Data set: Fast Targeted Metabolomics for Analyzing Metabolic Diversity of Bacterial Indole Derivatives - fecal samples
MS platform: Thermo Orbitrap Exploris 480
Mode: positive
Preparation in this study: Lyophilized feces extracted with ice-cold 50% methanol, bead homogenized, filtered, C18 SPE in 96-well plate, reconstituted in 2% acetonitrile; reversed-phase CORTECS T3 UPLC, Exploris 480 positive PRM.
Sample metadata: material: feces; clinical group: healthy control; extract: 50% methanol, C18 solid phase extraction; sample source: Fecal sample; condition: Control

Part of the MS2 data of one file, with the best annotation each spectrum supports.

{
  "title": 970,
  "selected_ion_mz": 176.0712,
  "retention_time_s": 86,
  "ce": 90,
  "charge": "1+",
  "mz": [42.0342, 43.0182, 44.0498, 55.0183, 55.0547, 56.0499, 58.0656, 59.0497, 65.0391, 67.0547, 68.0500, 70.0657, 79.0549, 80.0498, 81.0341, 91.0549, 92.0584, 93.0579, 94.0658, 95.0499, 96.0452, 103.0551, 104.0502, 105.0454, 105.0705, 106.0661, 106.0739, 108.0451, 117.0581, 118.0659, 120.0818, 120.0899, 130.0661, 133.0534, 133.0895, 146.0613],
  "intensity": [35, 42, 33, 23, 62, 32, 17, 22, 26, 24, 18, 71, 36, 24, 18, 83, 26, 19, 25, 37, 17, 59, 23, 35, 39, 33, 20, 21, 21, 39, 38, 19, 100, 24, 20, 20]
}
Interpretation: Composition C10H10NO2+; not identified further. Estimated probability 1.00.
Assigned peaks: 146.0613 C9H8NO+ (loss of CH2O) | 133.0534 C8H7NO+• | 130.0661 C9H8N+ (loss of CH2O2) | 120.0818 C8H10N+ (loss of C2O2) | 118.0659 C8H8N+ (loss of C2H2O2) | 117.0581 C8H7N+• | 108.0451 C6H6NO+ (loss of C4H4O) | 106.0661 C7H8N+ (loss of C3H2O2) | 105.0705 C8H9+ (loss of C2HNO2) | 104.0502 C7H6N+ (loss of C3H4O2) | 103.0551 C8H7+ (loss of C2H3NO2) | 96.0452 C5H6NO+ (loss of C5H4O) | 95.0499 C6H7O+ (loss of C4H3NO) | 94.0658 C6H8N+ (loss of C4H2O2) | 91.0549 C7H7+ (loss of C3H3NO2) | 81.0341 C5H5O+ (loss of C5H5NO) | 80.0498 C5H6N+ (loss of C5H4O2) | 79.0549 C6H7+ (loss of C4H3NO2) | 68.0500 C4H6N+ | 67.0547 C5H7+ | 65.0391 C5H5+ | 56.0499 C3H6N+ | 55.0547 C4H7+ | 55.0183 C3H3O+ | 44.0498 C2H6N+ | 43.0182 C2H3O+ | 42.0342 C2H4N+

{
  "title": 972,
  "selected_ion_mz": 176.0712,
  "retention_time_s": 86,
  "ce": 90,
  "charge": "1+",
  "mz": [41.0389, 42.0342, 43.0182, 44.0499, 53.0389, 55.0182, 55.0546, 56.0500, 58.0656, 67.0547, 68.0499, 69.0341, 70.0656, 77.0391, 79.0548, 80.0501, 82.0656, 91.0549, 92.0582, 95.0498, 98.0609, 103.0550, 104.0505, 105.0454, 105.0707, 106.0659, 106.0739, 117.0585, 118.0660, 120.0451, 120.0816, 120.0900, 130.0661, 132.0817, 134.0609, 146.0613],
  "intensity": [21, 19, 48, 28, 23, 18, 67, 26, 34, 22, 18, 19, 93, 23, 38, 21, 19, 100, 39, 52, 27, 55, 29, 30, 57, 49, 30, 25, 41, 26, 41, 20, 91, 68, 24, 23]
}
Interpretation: Composition C10H10NO2+; not identified further. Estimated probability 0.99.
Assigned peaks: 146.0613 C9H8NO+ (loss of CH2O) | 134.0609 C8H8NO+ (loss of C2H2O) | 132.0817 C9H10N+ (loss of CO2) | 130.0661 C9H8N+ (loss of CH2O2) | 120.0816 C8H10N+ (loss of C2O2) | 120.0451 C7H6NO+ (loss of C3H4O) | 118.0660 C8H8N+ (loss of C2H2O2) | 117.0585 C8H7N+• | 106.0659 C7H8N+ (loss of C3H2O2) | 105.0707 C8H9+ (loss of C2HNO2) | 104.0505 C7H6N+ (loss of C3H4O2) | 103.0550 C8H7+ (loss of C2H3NO2) | 95.0498 C6H7O+ (loss of C4H3NO) | 91.0549 C7H7+ (loss of C3H3NO2) | 80.0501 C5H6N+ (loss of C5H4O2) | 79.0548 C6H7+ (loss of C4H3NO2) | 77.0391 C6H5+ (loss of C4H5NO2) | 69.0341 C4H5O+ | 68.0499 C4H6N+ | 67.0547 C5H7+ | 56.0500 C3H6N+ | 55.0546 C4H7+ | 55.0182 C3H3O+ | 53.0389 C4H5+ | 44.0499 C2H6N+ | 43.0182 C2H3O+ | 42.0342 C2H4N+ | 41.0389 C3H5+

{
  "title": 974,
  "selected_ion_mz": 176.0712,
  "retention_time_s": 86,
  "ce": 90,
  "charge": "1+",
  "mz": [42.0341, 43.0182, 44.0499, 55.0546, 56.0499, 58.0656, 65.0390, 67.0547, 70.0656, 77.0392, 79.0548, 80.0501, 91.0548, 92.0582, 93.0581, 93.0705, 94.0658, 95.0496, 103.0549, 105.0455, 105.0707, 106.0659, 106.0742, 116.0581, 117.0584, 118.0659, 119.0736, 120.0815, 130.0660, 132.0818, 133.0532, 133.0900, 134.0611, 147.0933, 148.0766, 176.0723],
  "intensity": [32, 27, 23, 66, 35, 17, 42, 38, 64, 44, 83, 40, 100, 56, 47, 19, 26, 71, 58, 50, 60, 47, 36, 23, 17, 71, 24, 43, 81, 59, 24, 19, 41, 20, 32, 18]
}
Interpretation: Composition C10H10NO2+; not identified further. Estimated probability 1.00.
Assigned peaks: 176.0723 C10H10NO2+ precursor | 148.0766 C9H10NO+ (loss of CO) | 134.0611 C8H8NO+ (loss of C2H2O) | 133.0532 C8H7NO+• | 132.0818 C9H10N+ (loss of CO2) | 130.0660 C9H8N+ (loss of CH2O2) | 120.0815 C8H10N+ (loss of C2O2) | 119.0736 C8H9N+• | 118.0659 C8H8N+ (loss of C2H2O2) | 117.0584 C8H7N+• | 106.0659 C7H8N+ (loss of C3H2O2) | 105.0707 C8H9+ (loss of C2HNO2) | 103.0549 C8H7+ (loss of C2H3NO2) | 95.0496 C6H7O+ (loss of C4H3NO) | 94.0658 C6H8N+ (loss of C4H2O2) | 93.0705 C7H9+ (loss of C3HNO2) | 93.0581 C6H7N+• | 91.0548 C7H7+ (loss of C3H3NO2) | 80.0501 C5H6N+ (loss of C5H4O2) | 79.0548 C6H7+ (loss of C4H3NO2) | 77.0392 C6H5+ (loss of C4H5NO2) | 67.0547 C5H7+ | 65.0390 C5H5+ | 56.0499 C3H6N+ | 55.0546 C4H7+ | 44.0499 C2H6N+ | 43.0182 C2H3O+ | 42.0341 C2H4N+

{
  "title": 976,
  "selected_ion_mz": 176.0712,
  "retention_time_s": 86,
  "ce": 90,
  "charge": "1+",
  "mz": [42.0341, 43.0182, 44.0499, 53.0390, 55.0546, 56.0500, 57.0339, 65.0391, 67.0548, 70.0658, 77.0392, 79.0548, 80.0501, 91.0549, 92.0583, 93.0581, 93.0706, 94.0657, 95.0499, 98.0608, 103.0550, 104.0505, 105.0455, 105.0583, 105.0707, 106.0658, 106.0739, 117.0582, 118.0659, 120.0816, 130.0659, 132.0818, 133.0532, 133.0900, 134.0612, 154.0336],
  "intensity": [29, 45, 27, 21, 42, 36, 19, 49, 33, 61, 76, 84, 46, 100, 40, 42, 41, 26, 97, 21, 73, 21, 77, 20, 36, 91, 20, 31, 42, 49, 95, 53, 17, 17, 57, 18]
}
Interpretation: Composition C10H10NO2+; not identified further. Estimated probability 1.00.
Assigned peaks: 134.0612 C8H8NO+ (loss of C2H2O) | 133.0532 C8H7NO+• | 132.0818 C9H10N+ (loss of CO2) | 130.0659 C9H8N+ (loss of CH2O2) | 120.0816 C8H10N+ (loss of C2O2) | 118.0659 C8H8N+ (loss of C2H2O2) | 117.0582 C8H7N+• | 106.0658 C7H8N+ (loss of C3H2O2) | 105.0707 C8H9+ (loss of C2HNO2) | 104.0505 C7H6N+ (loss of C3H4O2) | 103.0550 C8H7+ (loss of C2H3NO2) | 95.0499 C6H7O+ (loss of C4H3NO) | 94.0657 C6H8N+ (loss of C4H2O2) | 93.0706 C7H9+ (loss of C3HNO2) | 93.0581 C6H7N+• | 91.0549 C7H7+ (loss of C3H3NO2) | 80.0501 C5H6N+ (loss of C5H4O2) | 79.0548 C6H7+ (loss of C4H3NO2) | 77.0392 C6H5+ (loss of C4H5NO2) | 67.0548 C5H7+ | 65.0391 C5H5+ | 57.0339 C3H5O+ | 56.0500 C3H6N+ | 55.0546 C4H7+ | 53.0390 C4H5+ | 44.0499 C2H6N+ | 43.0182 C2H3O+ | 42.0341 C2H4N+

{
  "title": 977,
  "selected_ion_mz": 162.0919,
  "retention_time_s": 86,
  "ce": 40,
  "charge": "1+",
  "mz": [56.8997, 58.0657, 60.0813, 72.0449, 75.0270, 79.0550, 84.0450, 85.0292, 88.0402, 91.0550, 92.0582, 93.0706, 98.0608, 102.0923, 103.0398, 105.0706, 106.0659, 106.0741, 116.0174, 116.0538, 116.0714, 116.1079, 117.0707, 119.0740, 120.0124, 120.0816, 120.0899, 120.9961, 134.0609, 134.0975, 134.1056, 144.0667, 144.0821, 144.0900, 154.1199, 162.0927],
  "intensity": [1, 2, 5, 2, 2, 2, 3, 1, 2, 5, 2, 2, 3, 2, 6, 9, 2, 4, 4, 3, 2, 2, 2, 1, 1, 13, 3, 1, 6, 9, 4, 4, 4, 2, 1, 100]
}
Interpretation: Composition C10H12NO+; not identified further. Estimated probability 0.99.
Assigned peaks: 162.0927 C10H12NO+ precursor | 144.0821 C10H10N+ (loss of H2O) | 134.0975 C9H12N+ (loss of CO) | 134.0609 C8H8NO+ (loss of C2H4) | 120.0816 C8H10N+ (loss of C2H2O) | 119.0740 C8H9N+• | 117.0707 C9H9+ (loss of CH3NO) | 106.0659 C7H8N+ (loss of C3H4O) | 105.0706 C8H9+ (loss of C2H3NO) | 98.0608 C5H8NO+ (loss of C5H4) | 93.0706 C7H9+ (loss of C3H3NO) | 91.0550 C7H7+ (loss of C3H5NO) | 84.0450 C4H6NO+ (loss of C6H6) | 79.0550 C6H7+ (loss of C4H5NO) | 72.0449 C3H6NO+ (loss of C7H6) | 58.0657 C3H8N+
